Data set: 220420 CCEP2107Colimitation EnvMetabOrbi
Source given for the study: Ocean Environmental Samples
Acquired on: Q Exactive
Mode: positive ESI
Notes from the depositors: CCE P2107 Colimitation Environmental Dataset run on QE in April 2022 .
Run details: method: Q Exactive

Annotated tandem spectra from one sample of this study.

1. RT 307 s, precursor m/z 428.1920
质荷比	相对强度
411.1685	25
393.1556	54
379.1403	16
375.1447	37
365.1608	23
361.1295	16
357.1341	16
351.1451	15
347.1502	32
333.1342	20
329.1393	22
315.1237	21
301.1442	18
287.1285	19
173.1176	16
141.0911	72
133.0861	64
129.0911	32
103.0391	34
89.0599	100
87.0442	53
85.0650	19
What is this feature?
C20H30NO9+; most likely C20H26O9 as [M+NH4]+. No structure assigned. Estimated probability 0.99.
Fragment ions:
  393.1556: C20H25O8+
  375.1447: C20H23O7+
  365.1608: C19H25O7+
  361.1295: C19H21O7+
  357.1341: C20H21O6+
  351.1451: C18H23O7+
  347.1502: C19H23O6+
  333.1342: C18H21O6+
  329.1393: C19H21O5+
  315.1237: C18H19O5+
  301.1442: C18H21O4+
  287.1285: C17H19O4+
  173.1176: C9H17O3+
  141.0911: C8H13O2+
  133.0861: C6H13O3+
  129.0911: C7H13O2+
  103.0391: C4H7O3+
  89.0599: C4H9O2+
  87.0442: C4H7O2+
  85.0650: C5H9O+

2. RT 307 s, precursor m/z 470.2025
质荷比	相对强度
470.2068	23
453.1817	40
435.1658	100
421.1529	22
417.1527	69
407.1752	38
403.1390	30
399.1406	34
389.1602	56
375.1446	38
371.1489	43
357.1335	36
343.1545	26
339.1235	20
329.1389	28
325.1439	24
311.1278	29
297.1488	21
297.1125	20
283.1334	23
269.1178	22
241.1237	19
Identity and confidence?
C22H32NO10+; most likely C22H28O10 as [M+NH4]+. No structure assigned. Estimated probability 0.95.
Fragment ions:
  470.2068: precursor
  435.1658: C22H27O9+
  403.1390: C21H23O8+
  389.1602: C21H25O7+
  375.1446: C20H23O7+
  371.1489: C21H23O6+
  357.1335: C20H21O6+
  343.1545: C20H23O5+
  339.1235: C20H19O5+
  329.1389: C19H21O5+
  325.1439: C20H21O4+
  311.1278: C19H19O4+
  297.1488: C19H21O3+

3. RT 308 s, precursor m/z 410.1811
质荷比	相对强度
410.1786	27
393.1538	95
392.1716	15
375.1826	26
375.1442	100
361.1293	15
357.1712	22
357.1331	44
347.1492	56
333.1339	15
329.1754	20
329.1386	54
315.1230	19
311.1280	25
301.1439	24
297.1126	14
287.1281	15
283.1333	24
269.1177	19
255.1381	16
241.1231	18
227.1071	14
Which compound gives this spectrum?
The ion is C20H28NO8+. Estimated probability 1.00.
Fragment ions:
  410.1786: precursor
  393.1538: C20H25O8+
  392.1716: C20H26NO7+
  375.1442: C20H23O7+
  361.1293: C19H21O7+
  357.1331: C20H21O6+
  347.1492: C19H23O6+
  333.1339: C18H21O6+
  329.1386: C19H21O5+
  315.1230: C18H19O5+
  311.1280: C19H19O4+
  301.1439: C18H21O4+
  297.1126: C18H17O4+
  287.1281: C17H19O4+
  283.1333: C18H19O3+
  269.1177: C17H17O3+
  255.1381: C17H19O2+
  241.1231: C16H17O2+
  227.1071: C15H15O2+
